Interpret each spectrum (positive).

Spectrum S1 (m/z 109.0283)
dominant (over 30%): 81.0333 [C5H5O+ (CO lost)]
intermediate (5 to 30%): 53.0388 [C4H5+ (C2O2 lost)] 67.0542 72.9369 77.9987 81.0698 109.0282 [C6H5O2+ precursor]
minor (up to 5%): 78.9984 79.0540 82.0368 88.0038 89.0015
Annotation: Ion formula C6H5O2+; adduct and structure open. May be an in-source fragment. RT = 2.7 min

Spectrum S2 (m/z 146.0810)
dominant (over 30%): 100.0755 [C5H10NO+ (CH2O2 lost)] 146.0809 [C6H12NO3+ precursor]
intermediate (5 to 30%): 59.0492 [C3H7O+ (C3H5NO2 lost)] 69.0332 [C4H5O+ (C2H7NO2 lost)] 82.0650 [C5H8N+ (CH2O2 + H2O lost)] 83.0489 [C5H7O+ (CH5NO2 lost)] 85.0284 [C4H5O2+ (C2H7NO lost)] 99.0439 [C5H7O2+ (CH5NO lost)] 101.0592 [C5H9O2+ (CH3NO lost)] 103.9551 105.9537 123.9646 127.0388 128.0705 [C6H10NO2+ (H2O lost)]
Annotation: Ion C6H12NO3+, likely [M+H]+ of C6H11NO3; structure open. Likely class: Carboxylic acids and derivatives. RT = 2.7 min.
Chance of each structure for C6H11NO3 [M+H]+: 6% CN1CC(O)CC1C(=O)O; 6% O=C(O)C1CCC(O)CN1; 88% other

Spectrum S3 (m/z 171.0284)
dominant (over 30%): 109.0282 [C6H5O2+ (CH2O3 lost)] 125.0231 [C6H5O3+ (CH2O2 lost)] 127.0387 [C6H7O3+ (CO2 lost)] 153.0180 [C7H5O4+ (H2O lost)]
intermediate (5 to 30%): 81.0333 [C5H5O+ (C2H2O4 lost)] 107.0126 128.0419 135.0073 154.0212 171.0285 [C7H7O5+ precursor]
minor (up to 5%): 110.0313 126.0265
Annotation: Putatively Gallic acid (C7H6O5, [M+H]+): O=C(O)c1cc(O)c(O)c(O)c1 Regioisomers cannot be ruled out by MS2. (Benzenoids > Benzene and substituted derivatives). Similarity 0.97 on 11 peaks. RT = 2.7 min

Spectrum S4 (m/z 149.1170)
dominant (over 30%): 59.0493 [C3H7O+ (C4H10O2 lost)] 73.0646 [C4H9O+ (C3H8O2 lost)]
intermediate (5 to 30%): 105.0332 121.0283 132.0034
minor (up to 5%): 65.0383 74.0678 87.0437 93.0695 104.0081 121.0649 122.0187 130.9660 131.0488
Annotation: Ion C7H17O3+, likely [M+H]+ of C7H16O3; structure open. Likely class: Organooxygen compounds. RT = 2.7 min

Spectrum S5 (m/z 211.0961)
dominant (over 30%): 149.0594 [C9H9O2+ (C2H6O2 lost)] 167.0700 [C9H11O3+ (C2H4O lost)] 181.0855 [C10H13O3+ (CH2O lost)]
intermediate (5 to 30%): 93.0697 [C7H9+] 121.0646 [C8H9O+ (C3H6O3 lost)] 127.0387 [C6H7O3+ (C5H8O lost)] 153.0178 [C7H5O4+ (C4H10 lost)] 166.0621 168.0733 171.0284 183.0283
minor (up to 5%): 105.0332 [C7H5O+] 109.0284 [C6H5O2+] 161.0593
Annotation: Ion formula C11H15O4+; adduct and structure open. RT = 2.7 min

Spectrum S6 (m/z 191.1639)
dominant (over 30%): 59.0493 [C3H7O+]
intermediate (5 to 30%): 57.0701 [C4H9+] 73.0647 [C4H9O+] 85.0282 101.0594 [C5H9O2+ (C5H14O lost)] 105.9628 129.0544 174.0549
minor (up to 5%): 97.0283 113.0228 115.0388 141.0181 149.0236 149.9529
Annotation: Ion C10H23O3+, likely [M+H]+ of C10H22O3; structure open. Likely class: Organooxygen compounds. RT = 2.8 min.
Chance of each structure for C10H22O3 [M+H]+: 7% 1-(1-butoxypropan-2-yloxy)propan-2-ol, CCCCOCC(C)OCC(C)O; 7% 3-(3-butoxypropoxy)propan-1-ol, CCCCOCCCOCCCO (in silico); 86% other

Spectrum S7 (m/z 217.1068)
dominant (over 30%): 111.0439 [C6H7O2+] 155.0701 [C8H11O3+ (C2H6O2 lost)] 173.0807 [C8H13O4+ (C2H4O lost)] 217.1064 [C10H17O5+ precursor]
intermediate (5 to 30%): 55.0543 [C4H7+] 69.0699 [C5H9+] 83.0490 [C5H7O+] 89.0594 [C4H9O2+] 101.0597 [C5H9O2+] 111.1167 [C8H15+] 129.0698 156.0734 199.0957 [C10H15O4+ (H2O lost)]
minor (up to 5%): 153.0178
Annotation: Ion formula C10H17O5+; adduct and structure open. RT = 2.8 min

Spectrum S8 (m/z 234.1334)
dominant (over 30%): 155.0699 [C8H11O3+ (C2H9NO2 lost)] 173.0807 [C8H13O4+ (C2H7NO lost)] 217.1066 [C10H17O5+ (NH3 lost)]
intermediate (5 to 30%): 100.1118 101.0595 [C5H9O2+] 111.0438 [C6H7O2+] 153.0175 163.0048 189.0209 199.0965 [C10H15O4+ (H2O + NH3 lost)] 207.0306 217.1951
minor (up to 5%): 83.0489 [C5H7O+] 218.1104
Annotation: Ion formula C10H20NO5+; adduct and structure open. Likely class: Carboxylic acids and derivatives. RT = 2.8 min

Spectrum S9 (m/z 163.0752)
dominant (over 30%): 89.0598 105.0335 [C7H5O+ (C3H6O lost)] 117.0697 [C9H9+ (CH2O2 lost)] 121.0647 [C8H9O+ (C2H2O lost)] 145.0648 [C10H9O+ (H2O lost)] 163.0751 [C10H11O2+ precursor]
intermediate (5 to 30%): 55.0544 [C4H7+] 57.0701 73.0284 [C3H5O2+ (C7H6 lost)] 84.9595 85.0285 [C4H5O2+ (C6H6 lost)] 131.0493 [C9H7O+ (CH4O lost)] 135.0443 [C8H7O2+ (C2H4 lost)] 153.0185
Annotation: Ion formula C10H11O2+; adduct and structure open. May be an in-source fragment. RT = 2.8 min

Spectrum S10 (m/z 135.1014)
dominant (over 30%): 73.0647 [C4H9O+ (C2H6O2 lost)]
intermediate (5 to 30%): 89.0596 [C4H9O2+ (C2H6O lost)]
minor (up to 5%): 74.0681 117.0912 118.0313
Annotation: Ion formula C6H15O3+; adduct and structure open. Likely class: Organooxygen compounds. RT = 2.8 min

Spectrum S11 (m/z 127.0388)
dominant (over 30%): 127.0387 [C6H7O3+ precursor]
intermediate (5 to 30%): 81.0333 [C5H5O+ (CH2O2 lost)] 109.0282 [C6H5O2+ (H2O lost)]
minor (up to 5%): 53.0388 [C4H5+ (C2H2O3 lost)] 67.0544 71.0489 [C4H7O+ (C2O2 lost)] 79.0540 81.0698 108.0443 109.0648 109.1011 110.0315
Annotation: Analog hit: 3,4-dihydroxyphenylglycol | OCC(O)c1ccc(O)c(O)c1 | [M+H-H2O]+ | delta -26.0157 | -C2H2. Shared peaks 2, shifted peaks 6. That gives C6H7O3+. The formula is firmer than the structure. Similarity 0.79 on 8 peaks. RT = 2.8 min

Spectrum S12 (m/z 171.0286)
dominant (over 30%): 109.0282 [C6H5O2+ (CH2O3 lost)] 125.0231 [C6H5O3+ (CH2O2 lost)] 127.0387 [C6H7O3+ (CO2 lost)] 153.0179 [C7H5O4+ (H2O lost)]
intermediate (5 to 30%): 81.0333 [C5H5O+ (C2H2O4 lost)] 107.0126 135.0074 171.0285 [C7H7O5+ precursor]
minor (up to 5%): 107.0853 110.0316 128.0423 130.9665 154.0213 157.0127
Annotation: [M+H]+, C7H6O5, Oc1cc(C(=O)O)cc(O)c1O, Gallic acid [level 2] Stereochemistry is not determined. (Benzene and substituted derivatives). RT = 2.9 min

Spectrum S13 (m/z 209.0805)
dominant (over 30%): 59.0494 [C3H7O+] 84.9596 93.0698 [C7H9+] 96.0443 121.0647 [C8H9O+ (C3H4O3 lost)] 149.0597 [C9H9O2+ (C2H4O2 lost)] 177.0543 [C10H9O3+ (CH4O lost)] 209.0808 [C11H13O4+ precursor]
intermediate (5 to 30%): 73.0647 [C4H9O+] 91.0541 [C7H7+] 107.0853 [C8H11+] 131.0491 [C9H7O+ (C2H6O3 lost)] 141.0181 [C6H5O4+ (C5H8 lost)] 181.0849 [C10H13O3+ (CO lost)]
Annotation: Ion formula C11H13O4+; adduct and structure open. RT = 2.9 min

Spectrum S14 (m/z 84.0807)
dominant (over 30%): 55.0542 [C4H7+ (CH3N lost)] 84.0805 [C5H10N+ precursor]
intermediate (5 to 30%): 53.0023 56.0497 [C3H6N+ (C2H4 lost)] 57.0335 67.0163 67.0542 [C5H7+ (NH3 lost)]
Annotation: Ion formula C5H10N+; adduct and structure open. RT = 2.9 min

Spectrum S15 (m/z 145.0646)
dominant (over 30%): 145.0645 [C10H9O+ precursor]
intermediate (5 to 30%): 100.0755 117.0696 [C9H9+ (CO lost)] 127.0539 [C10H7+ (H2O lost)]
minor (up to 5%): 82.0649 84.9595 85.0282 99.0439 103.9555 104.0084 115.0538 [C9H7+ (CH2O lost)] 118.0728 121.9658 122.0189
Annotation: Ion formula C10H9O+; adduct and structure open. Another ion of the same compound would help confirm this. RT = 2.9 min

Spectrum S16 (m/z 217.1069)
dominant (over 30%): 111.0439 [C6H7O2+] 155.0700 [C8H11O3+ (C2H6O2 lost)] 173.0806 [C8H13O4+ (C2H4O lost)] 217.1065 [C10H17O5+ precursor]
intermediate (5 to 30%): 69.0698 [C5H9+] 83.0490 [C5H7O+] 89.0595 [C4H9O2+] 101.0595 [C5H9O2+] 111.1168 [C8H15+] 129.0695 199.0961 [C10H15O4+ (H2O lost)]
minor (up to 5%): 55.0543 [C4H7+] 156.0734 174.0839
Annotation: Ion formula C10H17O5+; adduct and structure open. RT = 3.0 min

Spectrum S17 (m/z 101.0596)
dominant (over 30%): 55.0545 [C4H7+ (CH2O2 lost)] 56.9650 59.0494 [C3H7O+ (C2H2O lost)] 74.0963 83.0490 [C5H7O+ (H2O lost)] 101.0596 [C5H9O2+ precursor]
intermediate (5 to 30%): 55.0179 [C3H3O+ (C2H6O lost)] 58.0652 61.0073 61.0284 [C2H5O2+ (C3H4 lost)] 70.0126 73.0283 [C3H5O2+ (C2H4 lost)] 74.0599 83.0854
Annotation: Ion formula C5H9O2+; adduct and structure open. May be an in-source fragment. RT = 3.0 min

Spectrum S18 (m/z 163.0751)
dominant (over 30%): 57.0702 84.9597 89.0597 105.0335 [C7H5O+ (C3H6O lost)] 117.0698 [C9H9+ (CH2O2 lost)] 121.0648 [C8H9O+ (C2H2O lost)] 131.0491 [C9H7O+ (CH4O lost)] 145.0648 [C10H9O+ (H2O lost)] 163.0752 [C10H11O2+ precursor]
intermediate (5 to 30%): 55.0544 [C4H7+] 56.9650 85.0284 [C4H5O2+ (C6H6 lost)] 101.9646 153.0183
Annotation: Ion formula C10H11O2+; adduct and structure open. RT = 3.0 min

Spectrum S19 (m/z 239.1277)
dominant (over 30%): 59.0493 [C3H7O+] 105.0334 [C7H5O+] 163.0751 [C10H11O2+ (C3H8O2 lost)] 194.0446
intermediate (5 to 30%): 89.0593 [C4H9O2+] 91.0542 [C7H7+] 107.0491 [C7H7O+] 140.0345 147.0439 151.0384 [C8H7O3+ (C5H12O lost)] 153.0179 [C7H5O4+ (C6H14 lost)] 179.0332 193.0860 [C11H13O3+ (C2H6O lost)] 221.0839
Annotation: Ion C13H19O4+, likely [M+H]+ of C13H18O4; structure open. RT = 3.0 min.
Chance of each structure for C13H18O4 [M+H]+: 14% 1-(2-hydroxypropoxy)propan-2-yl benzoate, CC(O)COCC(C)OC(=O)c1ccccc1; 4% 2-(2-hydroxypropoxy)propyl benzoate, CC(O)COC(C)COC(=O)c1ccccc1; 4% 1-(1-hydroxypropan-2-yloxy)propan-2-yl benzoate, CC(CO)OCC(C)OC(=O)c1ccccc1; 4% 2-(1-hydroxypropan-2-yloxy)propyl benzoate, CC(CO)OC(C)COC(=O)c1ccccc1; 74% other

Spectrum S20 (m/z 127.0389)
dominant (over 30%): 109.0282 [C6H5O2+ (H2O lost)] 127.0387 [C6H7O3+ precursor]
intermediate (5 to 30%): 81.0333 [C5H5O+ (CH2O2 lost)] 81.0697 109.1009
minor (up to 5%): 53.0387 67.0542 69.0333 71.0492 [C4H7O+ (C2O2 lost)] 79.0541 83.0852 108.0440 109.0644 110.0316
Annotation: Ion formula C6H7O3+; adduct and structure open. RT = 3.0 min

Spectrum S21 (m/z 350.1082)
dominant (over 30%): 153.0179 [C7H5O4+]
intermediate (5 to 30%): 127.0387 [C6H7O3+] 154.0209 171.0285 [C7H7O5+] 297.0603 [C13H13O8+ (2 H2O + NH3 lost)]
minor (up to 5%): 81.0332 [C5H5O+] 97.0283 99.0438 109.0280 [C6H5O2+] 167.0699
Annotation: Ion formula C13H20NO10+; adduct and structure open. Likely class: Benzene and substituted derivatives. RT = 3.0 min

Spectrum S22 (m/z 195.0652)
dominant (over 30%): 81.0334 [C5H5O+] 125.0596 [C7H9O2+ (C3H2O2 lost)] 149.0596 [C9H9O2+ (CH2O2 lost)] 153.0544 [C8H9O3+ (C2H2O lost)] 163.0752
intermediate (5 to 30%): 89.0595 107.0490 [C7H7O+ (C3H4O3 lost)] 109.0282 [C6H5O2+ (C4H6O2 lost)] 109.9586 113.9403 135.0440 [C8H7O2+ (C2H4O2 lost)] 163.0389 [C9H7O3+ (CH4O lost)] 177.0910 177.1634
Annotation: Ion formula C10H11O4+; adduct and structure open. RT = 3.0 min

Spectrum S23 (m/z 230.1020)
dominant (over 30%): 149.0596 [C9H9O2+ (CH7NO3 lost)] 153.0541 [C8H9O3+ (C2H7NO2 lost)] 195.0652 [C10H11O4+ (H2O + NH3 lost)]
intermediate (5 to 30%): 84.0439 96.9607 113.9634 115.0389 [C5H7O3+] 128.9504 135.0437 [C8H7O2+ (C2H9NO3 lost)] 143.0336 [C6H7O4+ (C4H9NO lost)] 151.0386 [C8H7O3+ (C2H9NO2 lost)] 153.0179 [C7H5O4+ (C3H11NO lost)] 167.0703 [C9H11O3+ (CH5NO2 lost)] 183.1118
Annotation: Ion C10H16NO5+, likely [M+NH4]+ of C10H12O5; structure open. RT = 3.1 min

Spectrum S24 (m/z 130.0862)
dominant (over 30%): 75.0260 84.0807 [C5H10N+ (CH2O2 lost)] 130.0862 [C6H12NO2+ precursor]
intermediate (5 to 30%): 55.0545 [C4H7+ (C2H5NO2 lost)] 69.0699 [C5H9+ (CH3NO2 lost)] 71.0492 [C4H7O+ (C2H5NO lost)] 73.0648 [C4H9O+ (C2H3NO lost)] 83.0852 84.0445 [C4H6NO+ (C2H6O lost)] 85.0283 [C4H5O2+ (C2H7N lost)] 88.0756 [C4H10NO+ (C2H2O lost)] 88.1121 89.0596 [C4H9O2+ (C2H3N lost)] 113.0593 [C6H9O2+ (NH3 lost)]
Annotation: Ion C6H12NO2+, likely [M+H]+ of C6H11NO2; structure open. RT = 3.1 min

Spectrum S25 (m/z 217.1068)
dominant (over 30%): 111.0439 [C6H7O2+] 155.0700 [C8H11O3+ (C2H6O2 lost)] 173.0807 [C8H13O4+ (C2H4O lost)] 217.1064 [C10H17O5+ precursor]
intermediate (5 to 30%): 69.0699 [C5H9+] 83.0490 [C5H7O+] 89.0597 [C4H9O2+] 101.0596 [C5H9O2+] 111.1166 [C8H15+] 129.0696 156.0737 199.0961 [C10H15O4+ (H2O lost)]
minor (up to 5%): 55.0542 [C4H7+] 129.0542 [C6H9O3+ (C4H8O2 lost)]
Annotation: Ion formula C10H17O5+; adduct and structure open. RT = 3.1 min

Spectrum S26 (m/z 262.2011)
dominant (over 30%): 151.1116 [C10H15O+] 167.1426 [C11H19O+ (C2H9NO3 lost)] 180.0737 184.1332 [C10H18NO2+ (C3H10O2 lost)] 209.1534 [C13H21O2+ (2 H2O + NH3 lost)]
intermediate (5 to 30%): 107.0853 [C8H11+] 109.1009 [C8H13+] 121.1010 [C9H13+] 133.1007 [C10H13+] 139.0388 153.0183 173.1324 [C13H17+ (H11NO4 lost)] 179.0695 191.1426 [C13H19O+ (H9NO3 lost)]
Annotation: Ion formula C13H28NO4+; adduct and structure open. RT = 3.1 min

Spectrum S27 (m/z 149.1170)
dominant (over 30%): 59.0494 [C3H7O+ (C4H10O2 lost)] 73.0648 [C4H9O+ (C3H8O2 lost)]
intermediate (5 to 30%): 104.0086 105.0332 121.0284 122.0194 130.9664 132.0036
minor (up to 5%): 74.0678 84.9596 89.9397 103.0541 121.0648 131.0491
Annotation: Ion C7H17O3+, likely [M+H]+ of C7H16O3; structure open. Likely class: Organooxygen compounds. RT = 3.1 min

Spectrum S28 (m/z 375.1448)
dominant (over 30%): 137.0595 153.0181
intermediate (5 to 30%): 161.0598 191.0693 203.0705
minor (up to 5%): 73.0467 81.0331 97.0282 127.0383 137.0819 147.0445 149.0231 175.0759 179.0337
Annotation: Unknown. RT = 3.2 min

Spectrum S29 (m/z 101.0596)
dominant (over 30%): 55.0545 [C4H7+ (CH2O2 lost)] 56.9650 59.0493 [C3H7O+ (C2H2O lost)] 83.0490 [C5H7O+ (H2O lost)] 101.0595 [C5H9O2+ precursor]
intermediate (5 to 30%): 55.0180 [C3H3O+ (C2H6O lost)] 60.0443 61.0073 68.9971 70.0126 73.0283 [C3H5O2+ (C2H4 lost)] 74.0598 74.0962 83.0855
Annotation: Ion formula C5H9O2+; adduct and structure open. May be an in-source fragment. RT = 3.2 min

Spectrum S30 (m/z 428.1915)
dominant (over 30%): 137.0595 [C8H9O2+] 203.0699 [C12H11O3+]
intermediate (5 to 30%): 98.9839 149.0591 [C9H9O2+] 153.0182 [C7H5O4+] 161.0594 [C10H9O2+] 162.0670 [C10H10O2+•] 221.0806 [C12H13O4+] 233.0808 [C13H13O4+]
minor (up to 5%): 147.0436 [C9H7O2+] 153.0543 191.0706 [C11H11O3+] 297.1123 [C18H17O4+] 309.1120 [C19H17O4+]
Annotation: Ion C20H30NO9+, likely [M+NH4]+ of C20H26O9; structure open. RT = 3.2 min.
Chance of each structure for C20H26O9 [M+NH4]+: 49% COc1cc(C(O)C(CO)Oc2ccc(C(O)C(O)CO)cc2OC)ccc1O; 51% other

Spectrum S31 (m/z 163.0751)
dominant (over 30%): 57.0701 84.9597 89.0594 105.0333 [C7H5O+ (C3H6O lost)] 121.0648 [C8H9O+ (C2H2O lost)] 131.0490 [C9H7O+ (CH4O lost)] 145.0645 [C10H9O+ (H2O lost)] 163.0752 [C10H11O2+ precursor]
intermediate (5 to 30%): 55.0543 [C4H7+] 69.0334 [C4H5O+ (C6H6O lost)] 85.0281 [C4H5O2+ (C6H6 lost)] 101.9644 117.0698 [C9H9+ (CH2O2 lost)] 135.0438 [C8H7O2+ (C2H4 lost)]
Annotation: Ion formula C10H11O2+; adduct and structure open. May be an in-source fragment. RT = 3.2 min

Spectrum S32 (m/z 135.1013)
dominant (over 30%): 73.0647 [C4H9O+ (C2H6O2 lost)]
intermediate (5 to 30%): 89.0595 [C4H9O2+ (C2H6O lost)]
minor (up to 5%): 74.0678 117.0908
Annotation: Ion formula C6H15O3+; adduct and structure open. Likely class: Organooxygen compounds. RT = 3.2 min

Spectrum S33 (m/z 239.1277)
dominant (over 30%): 105.0333 [C7H5O+] 163.0749 [C10H11O2+ (C3H8O2 lost)]
intermediate (5 to 30%): 59.0493 [C3H7O+] 151.0387 [C8H7O3+ (C5H12O lost)] 177.0548 [C10H9O3+ (C3H10O lost)] 194.0447
minor (up to 5%): 119.0850 147.0444 149.0586 153.0180 [C7H5O4+ (C6H14 lost)] 183.0657 193.0168 221.0816 222.7755
Annotation: Ion C13H19O4+, likely [M+H]+ of C13H18O4; structure open. RT = 3.2 min.
Chance of each structure for C13H18O4 [M+H]+: 14% 2-[2-(2-methoxyethoxy)ethoxy]-1-phenylethanone, COCCOCCOCC(=O)c1ccccc1; 9% 1-(2-hydroxypropoxy)propan-2-yl benzoate, CC(O)COCC(C)OC(=O)c1ccccc1; 77% other

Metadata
Organisms in the study include: Aspergillaceae sp., Meruliaceae sp.
Mass spectrometer: Q Exactive Plus
Study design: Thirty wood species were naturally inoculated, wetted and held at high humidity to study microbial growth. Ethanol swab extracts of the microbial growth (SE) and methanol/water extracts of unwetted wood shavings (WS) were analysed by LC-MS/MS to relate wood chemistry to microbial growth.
Run details: material: unwetted wood shavings; extract: 50/50 methanol/water
Dataset: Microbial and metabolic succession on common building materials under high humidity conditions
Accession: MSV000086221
